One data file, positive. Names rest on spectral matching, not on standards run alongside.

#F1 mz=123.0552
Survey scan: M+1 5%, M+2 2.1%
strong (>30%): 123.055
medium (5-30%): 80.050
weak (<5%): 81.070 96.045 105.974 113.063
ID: C6H7N2O+; most likely C6H6N2O as [M+H]+. No structure assigned. Estimated probability 0.91. tR 7.8 min. Collision energy 35.
Annotated peaks: 80.050 = C5H6N+ (loss of HNCO) | 96.045 = C5H6NO+ (loss of HCN) | 123.055 = precursor
Ranked candidates for C6H6N2O [M+H]+: Nicotinamide, NC(=O)c1cccnc1 (0.30) | Isonicotinamide, NC(=O)c1ccncc1 (0.30) | not listed (0.40)

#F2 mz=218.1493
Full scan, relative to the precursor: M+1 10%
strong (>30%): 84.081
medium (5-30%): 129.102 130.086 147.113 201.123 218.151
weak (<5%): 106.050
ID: Ion formula C9H20N3O3+; adduct and structure open. Class: Carboxylic acids and derivatives. Estimated probability 1.00. tR 8.1 min. Collision energy 35.
Annotated peaks: 84.081 = C5H10N+ | 106.050 = C3H8NO3+ | 129.102 = C6H13N2O+ (loss of C3H7NO2) | 130.086 = C6H12NO2+ (loss of C3H8N2O) | 147.113 = C6H15N2O2+ (loss of C3H5NO) | 201.123 = C9H17N2O3+ (loss of NH3) | 218.151 = precursor

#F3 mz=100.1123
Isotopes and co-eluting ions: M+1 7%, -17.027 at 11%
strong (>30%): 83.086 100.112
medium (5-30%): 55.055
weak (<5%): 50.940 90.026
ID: Ion formula C6H14N+; adduct and structure open. Class: Organonitrogen compounds. Estimated probability 0.94. tR 8.6 min. Collision energy 35.
Annotated peaks: 55.055 = C4H7+ (loss of C2H7N) | 83.086 = C6H11+ (loss of NH3) | 100.112 = precursor

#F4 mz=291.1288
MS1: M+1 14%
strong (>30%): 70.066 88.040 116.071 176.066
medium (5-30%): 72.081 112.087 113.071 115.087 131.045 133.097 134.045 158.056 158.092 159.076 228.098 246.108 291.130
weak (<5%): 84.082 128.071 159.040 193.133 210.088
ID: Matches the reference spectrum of Argininosuccinic acid. Formula C10H18N4O6, ion [M+H]+, structure N=C(NCCCC(N)C(=O)O)NC(CC(=O)O)C(=O)O. (Carboxylic acids and derivatives). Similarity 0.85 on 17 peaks. tR 8.9 min. Collision energy 35.
Annotated peaks: 70.066 = C4H8N+ | 72.081 = C4H10N+ | 88.040 = C3H6NO2+ | 112.087 = C5H10N3+ | 113.071 = C5H9N2O+ | 115.087 = C5H11N2O+ | 116.071 = C5H10NO2+ (piece *CCCC(N)C(=O)O) | 131.045 = C4H7N2O3+ | 133.097 = C5H13N2O2+ (piece *NCCCC(N)C(=O)O) | 134.045 = C4H8NO4+ (piece *NC(CC(=O)O)C(=O)O) | 158.056 = C5H8N3O3+ | 159.076 = C6H11N2O3+ | 176.066 = C5H10N3O4+ (piece *NC(=N)NC(CC(=O)O)C(=O)O) | 210.088 = C9H12N3O3+ (loss of CH7NO3) | 228.098 = C9H14N3O4+ (loss of CH5NO2) | 246.108 = C9H16N3O5+ (loss of CH3NO) | 291.130 = precursor

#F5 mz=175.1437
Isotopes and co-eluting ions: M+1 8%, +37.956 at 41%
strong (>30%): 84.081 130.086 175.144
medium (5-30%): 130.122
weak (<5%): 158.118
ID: C8H19N2O2+; most likely C8H18N2O2 as [M+H]+. No structure assigned. Class: Carboxylic acids and derivatives. Estimated probability 0.81. tR 10.1 min. Collision energy 35.
Annotated peaks: 84.081 = C5H10N+ (loss of C3H9NO2) | 130.086 = C6H12NO2+ (loss of C2H7N) | 130.122 = C7H16NO+ (loss of CH3NO) | 158.118 = C8H16NO2+ (loss of NH3) | 175.144 = precursor
Ranked candidates for C8H18N2O2 [M+H]+: N6,N6-Dimethyllysine, CN(C)CCCCC(N)C(=O)O (0.38) | 2-amino-6-(ethylamino)hexanoic acid, CCNCCCCC(N)C(=O)O (0.05) | not listed (0.57)

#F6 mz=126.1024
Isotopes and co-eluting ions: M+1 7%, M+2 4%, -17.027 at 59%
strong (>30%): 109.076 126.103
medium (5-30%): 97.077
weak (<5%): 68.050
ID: Ion formula C6H12N3+; adduct and structure open. Class: Organonitrogen compounds. Estimated probability 1.00. tR 10.8 min. Collision energy 35.
Annotated peaks: 97.077 = C5H9N2+ (loss of CH3N) | 109.076 = C6H9N2+ (loss of NH3) | 126.103 = precursor

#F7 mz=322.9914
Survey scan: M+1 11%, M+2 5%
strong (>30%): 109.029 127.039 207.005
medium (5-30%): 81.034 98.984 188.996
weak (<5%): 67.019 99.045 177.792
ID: Ion formula C6H13O11P2+; adduct and structure open. Class: Organooxygen compounds. Estimated probability 1.00. tR 10.8 min. Collision energy 35.
Annotated peaks: 81.034 = C5H5O+ | 98.984 = H4O4P+ | 99.045 = C5H7O2+ | 109.029 = C6H5O2+ | 127.039 = C6H7O3+
Ranked candidates for C6H14O12P2 [M+H-H2O]+: Fosfructose, O=P(O)(O)OCC1OC(O)(COP(=O)(O)O)C(O)C1O (0.30) | 1,6-di-O-phosphono-fructose, O=C(COP(=O)(O)O)C(O)C(O)C(O)COP(=O)(O)O (0.07) | not listed (0.63)

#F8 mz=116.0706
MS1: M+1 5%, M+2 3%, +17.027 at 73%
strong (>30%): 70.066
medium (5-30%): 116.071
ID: Ion formula C5H10NO2+; adduct and structure open. Class: Carboxylic acids and derivatives. May be an in-source fragment. Estimated probability 1.00. tR 11.3 min. Collision energy 35.
Annotated peaks: 70.066 = C4H8N+ (loss of CH2O2) | 116.071 = precursor

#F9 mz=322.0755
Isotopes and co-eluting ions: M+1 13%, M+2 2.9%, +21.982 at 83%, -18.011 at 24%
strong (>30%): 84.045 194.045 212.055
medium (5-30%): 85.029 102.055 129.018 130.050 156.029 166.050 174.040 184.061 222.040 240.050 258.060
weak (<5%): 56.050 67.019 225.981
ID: C11H16NO10+; most likely C11H15NO10 as [M+H]+. No structure assigned. Class: Carboxylic acids and derivatives. Estimated probability 1.00. tR 12.6 min. Collision energy 35.
Annotated peaks: 84.045 = C4H6NO+ | 85.029 = C4H5O2+ | 102.055 = C4H8NO2+ | 129.018 = C5H5O4+ | 130.050 = C5H8NO3+ | 156.029 = C6H6NO4+ | 166.050 = C8H8NO3+ | 174.040 = C6H8NO5+ | 184.061 = C8H10NO4+ | 194.045 = C9H8NO4+ | 212.055 = C9H10NO5+ | 222.040 = C10H8NO5+ | 240.050 = C10H10NO6+ (loss of CH6O4) | 258.060 = C10H12NO7+ (loss of CH2O2 + H2O)
Ranked candidates for C11H15NO10 [M+H]+: O=C(O)CCC(NC(=O)CC(O)(CC(=O)O)C(=O)O)C(=O)O (0.30) | O=C(O)CCC(NC(=O)C(O)(CC(=O)O)CC(=O)O)C(=O)O (0.23) | NC(CCC(=O)O)C(=O)OC(CC(=O)O)(CC(=O)O)C(=O)O (0.05) | not listed (0.42)

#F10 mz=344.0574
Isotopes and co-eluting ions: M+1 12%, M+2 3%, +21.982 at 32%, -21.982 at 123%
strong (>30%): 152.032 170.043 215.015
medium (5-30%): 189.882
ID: C11H15NNaO10+; most likely C11H15NO10 as [M+Na]+. No structure assigned. Class: Carboxylic acids and derivatives. Estimated probability 0.96. tR 12.7 min. Collision energy 35.
Annotated peaks: 152.032 = C5H7NNaO3+ | 170.043 = C5H9NNaO4+ | 215.015 = C6H8NaO7+
Ranked candidates for C11H15NO10 [M+Na]+: O=C(O)CCC(NC(=O)CC(O)(CC(=O)O)C(=O)O)C(=O)O (0.16) | O=C(O)CCC(NC(=O)C(O)(CC(=O)O)CC(=O)O)C(=O)O (0.05) | NC(CCC(=O)OC(CC(=O)O)(CC(=O)O)C(=O)O)C(=O)O (0.05) | NC(CCC(=O)O)C(=O)OC(CC(=O)O)(CC(=O)O)C(=O)O (0.04) | not listed (0.70)

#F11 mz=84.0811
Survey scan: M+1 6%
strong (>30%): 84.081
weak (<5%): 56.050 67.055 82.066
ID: Ion formula C5H10N+; adduct and structure open. Estimated probability 1.00. tR 13.0 min. Collision energy 35.
Annotated peaks: 56.050 = C3H6N+ (loss of C2H4) | 67.055 = C5H7+ (loss of NH3) | 84.081 = precursor
Ranked candidates: 1,2,3,6-Tetrahydropyridine, C1=CCNCC1 as [M+H]+ (0.23) | Pentanenitrile, CCCCC#N as [M+H]+ (0.07) | Prolinol, OCC1CCCN1 as [M+H-H2O]+ (0.03) | not listed (0.67)

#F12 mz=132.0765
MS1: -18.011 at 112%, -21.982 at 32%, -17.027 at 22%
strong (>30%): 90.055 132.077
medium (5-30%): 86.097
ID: Ion formula C4H10N3O2+; adduct and structure open. Class: Carboxylic acids and derivatives. Estimated probability 1.00. tR 13.9 min. Collision energy 35.
Annotated peaks: 90.055 = C3H8NO2+ (loss of CH2N2) | 132.077 = precursor

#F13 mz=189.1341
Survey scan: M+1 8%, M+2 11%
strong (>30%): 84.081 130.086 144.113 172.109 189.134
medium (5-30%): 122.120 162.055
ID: Ion formula C7H17N4O2+; adduct and structure open. Class: Carboxylic acids and derivatives. Estimated probability 1.00. tR 15.4 min. Collision energy 35.
Annotated peaks: 84.081 = C5H10N+ | 130.086 = C6H12NO2+ (loss of CH5N3) | 144.113 = C6H14N3O+ (loss of CH3NO) | 172.109 = C7H14N3O2+ (loss of NH3) | 189.134 = precursor

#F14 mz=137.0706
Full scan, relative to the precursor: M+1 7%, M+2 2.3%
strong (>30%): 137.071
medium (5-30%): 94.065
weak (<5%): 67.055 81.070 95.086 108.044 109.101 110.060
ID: Ion formula C7H9N2O+; adduct and structure open. Class: Pyridines and derivatives. Estimated probability 1.00. tR 18.2 min. Collision energy 40.
Annotated peaks: 67.055 = C5H7+ (loss of C2H2N2O) | 81.070 = C6H9+ (loss of CN2O) | 94.065 = C6H8N+ (loss of HNCO) | 108.044 = C6H6NO+ (loss of CH3N) | 110.060 = C6H8NO+ (loss of HCN) | 137.071 = precursor

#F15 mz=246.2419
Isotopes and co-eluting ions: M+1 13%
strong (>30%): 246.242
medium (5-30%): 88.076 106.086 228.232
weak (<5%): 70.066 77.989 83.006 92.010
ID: Ion formula C14H32NO2+; adduct and structure open. Class: Fatty Acyls. Estimated probability 1.00. tR 23.4 min. Collision energy 35.
Annotated peaks: 228.232 = C14H30NO+ (loss of H2O) | 246.242 = precursor

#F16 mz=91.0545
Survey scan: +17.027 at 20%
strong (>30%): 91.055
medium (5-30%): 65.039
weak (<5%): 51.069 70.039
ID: Ion formula C7H7+; adduct and structure open. May be an in-source fragment. Estimated probability 0.93. tR 27.6 min. Collision energy 35.
Annotated peaks: 65.039 = C5H5+ (loss of C2H2) | 91.055 = precursor

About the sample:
Sample origin: Mus musculus
Acquired on: Thermo Q Exactive Orbitrap
Preparation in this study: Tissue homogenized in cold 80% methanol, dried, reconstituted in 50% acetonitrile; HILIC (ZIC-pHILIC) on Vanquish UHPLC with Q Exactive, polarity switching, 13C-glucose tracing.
Material: placenta
Genotype: Akita (diabetic dam)
Method: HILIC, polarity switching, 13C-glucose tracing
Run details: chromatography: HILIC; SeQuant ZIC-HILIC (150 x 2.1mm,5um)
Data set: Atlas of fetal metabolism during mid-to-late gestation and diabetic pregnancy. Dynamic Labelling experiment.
